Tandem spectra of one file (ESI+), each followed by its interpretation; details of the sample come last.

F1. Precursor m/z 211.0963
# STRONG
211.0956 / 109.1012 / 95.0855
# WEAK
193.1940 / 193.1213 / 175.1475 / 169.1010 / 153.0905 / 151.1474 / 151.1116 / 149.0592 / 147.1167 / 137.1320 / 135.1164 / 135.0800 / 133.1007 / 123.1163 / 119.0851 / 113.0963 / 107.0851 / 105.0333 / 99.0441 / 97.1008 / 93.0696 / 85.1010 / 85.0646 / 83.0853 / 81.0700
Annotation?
Composition C11H15O4+; not identified further. Estimated probability 0.99. Retention 658 s.
Peaks:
81.0700 = C6H9+
83.0853 = C6H11+
85.0646 = C5H9O+
93.0696 = C7H9+
95.0855 = C7H11+
97.1008 = C7H13+
99.0441 = C5H7O2+
105.0333 = C7H5O+
107.0851 = C8H11+
109.1012 = C8H13+
113.0963 = C7H13O+
119.0851 = C9H11+
123.1163 = C9H15+
133.1007 = C10H13+
135.0800 = C9H11O+
149.0592 = C9H9O2+
153.0905 = C9H13O2+
211.0956 = precursor

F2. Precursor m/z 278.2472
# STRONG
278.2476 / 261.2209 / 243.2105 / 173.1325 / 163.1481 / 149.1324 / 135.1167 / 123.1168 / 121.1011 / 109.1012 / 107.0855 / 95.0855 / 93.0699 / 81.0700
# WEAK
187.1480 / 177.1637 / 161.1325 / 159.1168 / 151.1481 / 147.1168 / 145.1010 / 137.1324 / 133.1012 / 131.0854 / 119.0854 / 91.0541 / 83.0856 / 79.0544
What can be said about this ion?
Composition C18H32NO+; not identified further. Estimated probability 0.96. Retention 658 s.
Peaks:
79.0544 = C6H7+
81.0700 = C6H9+
83.0856 = C6H11+
91.0541 = C7H7+
93.0699 = C7H9+
95.0855 = C7H11+
107.0855 = C8H11+
109.1012 = C8H13+
119.0854 = C9H11+
121.1011 = C9H13+
123.1168 = C9H15+
131.0854 = C10H11+
133.1012 = C10H13+
135.1167 = C10H15+
137.1324 = C10H17+
145.1010 = C11H13+
147.1168 = C11H15+
149.1324 = C11H17+
151.1481 = C11H19+
161.1325 = C12H17+
163.1481 = C12H19+
177.1637 = C13H21+
243.2105 = C18H27+
261.2209 = C18H29O+
278.2476 = precursor

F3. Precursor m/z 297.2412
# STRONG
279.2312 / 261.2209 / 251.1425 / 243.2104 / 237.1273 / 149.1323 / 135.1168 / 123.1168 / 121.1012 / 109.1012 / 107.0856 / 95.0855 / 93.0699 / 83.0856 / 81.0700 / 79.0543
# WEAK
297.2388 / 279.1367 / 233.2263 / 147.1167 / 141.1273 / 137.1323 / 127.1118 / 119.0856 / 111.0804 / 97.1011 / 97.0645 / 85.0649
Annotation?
Composition C18H33O3+; not identified further. Estimated probability 1.00. Retention 658 s.
Peaks:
79.0543 = C6H7+
81.0700 = C6H9+
83.0856 = C6H11+
85.0649 = C5H9O+
93.0699 = C7H9+
95.0855 = C7H11+
97.0645 = C6H9O+
97.1011 = C7H13+
107.0856 = C8H11+
109.1012 = C8H13+
111.0804 = C7H11O+
119.0856 = C9H11+
121.1012 = C9H13+
123.1168 = C9H15+
127.1118 = C8H15O+
135.1168 = C10H15+
137.1323 = C10H17+
141.1273 = C9H17O+
147.1167 = C11H15+
149.1323 = C11H17+
233.2263 = C17H29+
243.2104 = C18H27+
261.2209 = C18H29O+
279.2312 = C18H31O2+

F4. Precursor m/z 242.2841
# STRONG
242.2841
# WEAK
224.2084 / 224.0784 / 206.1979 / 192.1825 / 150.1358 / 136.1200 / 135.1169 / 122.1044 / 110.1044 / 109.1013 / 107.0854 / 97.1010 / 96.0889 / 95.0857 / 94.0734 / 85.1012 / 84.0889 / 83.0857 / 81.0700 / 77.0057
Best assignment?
Composition C16H36N+; not identified further. Estimated probability 1.00. Retention 660 s.
Peaks:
83.0857 = C6H11+
85.1012 = C6H13+
97.1010 = C7H13+
242.2841 = precursor

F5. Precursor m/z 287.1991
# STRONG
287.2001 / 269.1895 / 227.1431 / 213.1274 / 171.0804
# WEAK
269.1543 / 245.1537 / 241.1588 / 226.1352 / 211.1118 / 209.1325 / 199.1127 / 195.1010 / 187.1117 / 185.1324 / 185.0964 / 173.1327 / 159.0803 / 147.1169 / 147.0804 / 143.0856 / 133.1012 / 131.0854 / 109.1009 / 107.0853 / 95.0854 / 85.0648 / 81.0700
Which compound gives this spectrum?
Composition C19H27O2+; not identified further. Estimated probability 1.00. Retention 661 s.
Peaks:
85.0648 = C5H9O+
131.0854 = C10H11+
171.0804 = C12H11O+
187.1117 = C13H15O+
209.1325 = C16H17+
213.1274 = C15H17O+
227.1431 = C16H19O+
269.1895 = C19H25O+
287.2001 = precursor

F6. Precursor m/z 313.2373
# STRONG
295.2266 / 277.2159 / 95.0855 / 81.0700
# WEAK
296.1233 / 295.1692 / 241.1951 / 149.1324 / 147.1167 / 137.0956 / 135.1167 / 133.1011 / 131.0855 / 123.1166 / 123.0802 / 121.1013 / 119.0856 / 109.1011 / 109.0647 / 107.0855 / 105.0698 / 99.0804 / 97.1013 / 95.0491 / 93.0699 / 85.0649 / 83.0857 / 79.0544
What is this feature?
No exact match. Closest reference: FA 18:2;O3 ([M+H-H2O]+ 311.2217), shifted by +2.0157 (+H2). That gives C18H33O4+. Likely change: two more hydrogens (a reduced form). The scaffold is a hypothesis. Retention 661 s.
Peaks:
79.0544 = C6H7+
81.0700 = C6H9+
83.0857 = C6H11+
85.0649 = C5H9O+
93.0699 = C7H9+
95.0491 = C6H7O+
95.0855 = C7H11+
97.1013 = C7H13+
99.0804 = C6H11O+
105.0698 = C8H9+
107.0855 = C8H11+
109.0647 = C7H9O+
109.1011 = C8H13+
119.0856 = C9H11+
121.1013 = C9H13+
123.0802 = C8H11O+
123.1166 = C9H15+
131.0855 = C10H11+
133.1011 = C10H13+
135.1167 = C10H15+
137.0956 = C9H13O+
147.1167 = C11H15+
149.1324 = C11H17+
241.1951 = C18H25+
277.2159 = C18H29O2+
295.2266 = C18H31O3+

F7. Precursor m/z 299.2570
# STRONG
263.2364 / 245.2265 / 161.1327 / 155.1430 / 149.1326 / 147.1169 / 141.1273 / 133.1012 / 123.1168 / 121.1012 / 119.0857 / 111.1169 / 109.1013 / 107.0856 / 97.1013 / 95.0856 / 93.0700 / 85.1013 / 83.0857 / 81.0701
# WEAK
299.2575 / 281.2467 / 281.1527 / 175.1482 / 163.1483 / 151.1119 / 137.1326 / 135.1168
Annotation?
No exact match. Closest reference: FA 18:2 ([M+H]+ 281.2475), shifted by +18.0106 (+H2O). That gives C18H35O3+. Likely change: water added: a hydrated form, or a less dehydrated ion of the same compound. Treat the relationship as a lead only. Retention 664 s.
Peaks:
81.0701 = C6H9+
83.0857 = C6H11+
85.1013 = C6H13+
93.0700 = C7H9+
95.0856 = C7H11+
97.1013 = C7H13+
107.0856 = C8H11+
109.1013 = C8H13+
111.1169 = C8H15+
119.0857 = C9H11+
121.1012 = C9H13+
123.1168 = C9H15+
133.1012 = C10H13+
135.1168 = C10H15+
137.1326 = C10H17+
141.1273 = C9H17O+
147.1169 = C11H15+
149.1326 = C11H17+
151.1119 = C10H15O+
155.1430 = C10H19O+
161.1327 = C12H17+
163.1483 = C12H19+
245.2265 = C18H29+
263.2364 = C18H31O+
281.2467 = C18H33O2+
299.2575 = precursor

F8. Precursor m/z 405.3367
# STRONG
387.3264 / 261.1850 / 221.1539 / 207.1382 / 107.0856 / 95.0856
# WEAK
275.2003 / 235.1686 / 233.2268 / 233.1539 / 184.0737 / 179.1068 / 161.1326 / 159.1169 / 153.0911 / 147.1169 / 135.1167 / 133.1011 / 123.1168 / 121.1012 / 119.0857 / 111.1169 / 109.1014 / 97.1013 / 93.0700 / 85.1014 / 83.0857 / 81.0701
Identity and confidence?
Composition C26H45O3+; not identified further. Estimated probability 0.94. Retention 665 s.
Peaks:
81.0701 = C6H9+
83.0857 = C6H11+
85.1014 = C6H13+
93.0700 = C7H9+
95.0856 = C7H11+
97.1013 = C7H13+
107.0856 = C8H11+
109.1014 = C8H13+
111.1169 = C8H15+
119.0857 = C9H11+
121.1012 = C9H13+
123.1168 = C9H15+
133.1011 = C10H13+
135.1167 = C10H15+
147.1169 = C11H15+
153.0911 = C9H13O2+
159.1169 = C12H15+
161.1326 = C12H17+
179.1068 = C11H15O2+
207.1382 = C13H19O2+
221.1539 = C14H21O2+
233.1539 = C15H21O2+
233.2268 = C17H29+
235.1686 = C15H23O2+
261.1850 = C17H25O2+
275.2003 = C18H27O2+
387.3264 = C26H43O2+

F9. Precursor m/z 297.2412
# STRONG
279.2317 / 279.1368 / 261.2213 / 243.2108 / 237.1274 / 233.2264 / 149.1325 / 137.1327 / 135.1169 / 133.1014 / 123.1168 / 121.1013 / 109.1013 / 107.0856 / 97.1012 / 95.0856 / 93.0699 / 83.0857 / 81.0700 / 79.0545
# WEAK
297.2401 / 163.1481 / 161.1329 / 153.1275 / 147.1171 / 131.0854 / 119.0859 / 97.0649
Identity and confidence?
Composition C18H33O3+; not identified further. Estimated probability 1.00. Retention 668 s.
Peaks:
79.0545 = C6H7+
81.0700 = C6H9+
83.0857 = C6H11+
93.0699 = C7H9+
95.0856 = C7H11+
97.0649 = C6H9O+
97.1012 = C7H13+
107.0856 = C8H11+
109.1013 = C8H13+
119.0859 = C9H11+
121.1013 = C9H13+
123.1168 = C9H15+
131.0854 = C10H11+
133.1014 = C10H13+
135.1169 = C10H15+
137.1327 = C10H17+
147.1171 = C11H15+
149.1325 = C11H17+
153.1275 = C10H17O+
161.1329 = C12H17+
163.1481 = C12H19+
233.2264 = C17H29+
243.2108 = C18H27+
261.2213 = C18H29O+
279.2317 = C18H31O2+
297.2401 = precursor

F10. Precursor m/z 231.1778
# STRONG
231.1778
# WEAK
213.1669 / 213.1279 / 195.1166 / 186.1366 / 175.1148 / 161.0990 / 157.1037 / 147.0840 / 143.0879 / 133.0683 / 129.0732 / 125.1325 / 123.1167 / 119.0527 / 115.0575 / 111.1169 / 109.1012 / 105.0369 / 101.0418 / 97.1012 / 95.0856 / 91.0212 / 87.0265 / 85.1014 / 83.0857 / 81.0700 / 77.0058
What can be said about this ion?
C13H27OS+; most likely C13H26OS as [M+H]+. No structure assigned. Estimated probability 0.96. Retention 668 s.
Peaks:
77.0058 = C2H5OS+
81.0700 = C6H9+
83.0857 = C6H11+
85.1014 = C6H13+
87.0265 = C4H7S+
91.0212 = C3H7OS+
95.0856 = C7H11+
97.1012 = C7H13+
101.0418 = C5H9S+
105.0369 = C4H9OS+
109.1012 = C8H13+
111.1169 = C8H15+
115.0575 = C6H11S+
119.0527 = C5H11OS+
123.1167 = C9H15+
125.1325 = C9H17+
129.0732 = C7H13S+
133.0683 = C6H13OS+
143.0879 = C8H15S+
147.0840 = C7H15OS+
157.1037 = C9H17S+
161.0990 = C8H17OS+
175.1148 = C9H19OS+
213.1669 = C13H25S+
231.1778 = precursor

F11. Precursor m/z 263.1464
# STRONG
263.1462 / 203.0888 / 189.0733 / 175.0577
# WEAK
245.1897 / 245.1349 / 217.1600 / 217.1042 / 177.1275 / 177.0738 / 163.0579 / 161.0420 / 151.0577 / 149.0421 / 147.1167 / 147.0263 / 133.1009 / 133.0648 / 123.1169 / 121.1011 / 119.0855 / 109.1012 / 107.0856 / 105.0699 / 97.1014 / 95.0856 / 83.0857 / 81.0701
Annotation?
C16H23OS+; most likely C16H22OS as [M+H]+. No structure assigned. Estimated probability 0.80. Retention 670 s.
Peaks:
81.0701 = C6H9+
83.0857 = C6H11+
95.0856 = C7H11+
97.1014 = C7H13+
105.0699 = C8H9+
107.0856 = C8H11+
109.1012 = C8H13+
119.0855 = C9H11+
121.1011 = C9H13+
123.1169 = C9H15+
133.0648 = C9H9O+
133.1009 = C10H13+
147.0263 = C9H7S+
147.1167 = C11H15+
149.0421 = C9H9S+
151.0577 = C9H11S+
161.0420 = C10H9S+
163.0579 = C10H11S+
175.0577 = C11H11S+
177.0738 = C11H13S+
177.1275 = C12H17O+
189.0733 = C12H13S+
203.0888 = C13H15S+
217.1042 = C14H17S+
217.1600 = C15H21O+
245.1349 = C16H21S+
263.1462 = precursor
Candidates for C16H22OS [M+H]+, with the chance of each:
CC1(C)CCCC2(C)c3ccccc3S(=O)CC12 (in silico) 0.11
other 0.89

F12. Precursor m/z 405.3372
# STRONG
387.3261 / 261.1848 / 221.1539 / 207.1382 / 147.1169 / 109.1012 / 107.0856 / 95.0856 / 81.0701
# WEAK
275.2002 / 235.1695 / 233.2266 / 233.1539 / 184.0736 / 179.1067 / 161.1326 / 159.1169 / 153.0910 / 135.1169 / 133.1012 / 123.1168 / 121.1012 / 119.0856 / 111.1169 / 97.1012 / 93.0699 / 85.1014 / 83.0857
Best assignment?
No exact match. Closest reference: ChenoDeoxyCholic acid, CC(CCC(=O)O)C1CCC2C3C(O)CC4CC(O)CCC4(C)C3CCC12C ([M+H-H2O]+ 375.2894), shifted by +30.0470 (+C2H6). Ion formula C26H45O3+. The formula is firmer than the structure. Retention 671 s.
Peaks:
81.0701 = C6H9+
83.0857 = C6H11+
93.0699 = C7H9+
95.0856 = C7H11+
97.1012 = C7H13+
107.0856 = C8H11+
109.1012 = C8H13+
111.1169 = C8H15+
119.0856 = C9H11+
121.1012 = C9H13+
123.1168 = C9H15+
133.1012 = C10H13+
135.1169 = C10H15+
147.1169 = C11H15+
159.1169 = C12H15+
161.1326 = C12H17+
207.1382 = C13H19O2+
221.1539 = C14H21O2+
233.2266 = C17H29+
235.1695 = C15H23O2+
261.1848 = C17H25O2+
275.2002 = C18H27O2+
387.3261 = C26H43O2+
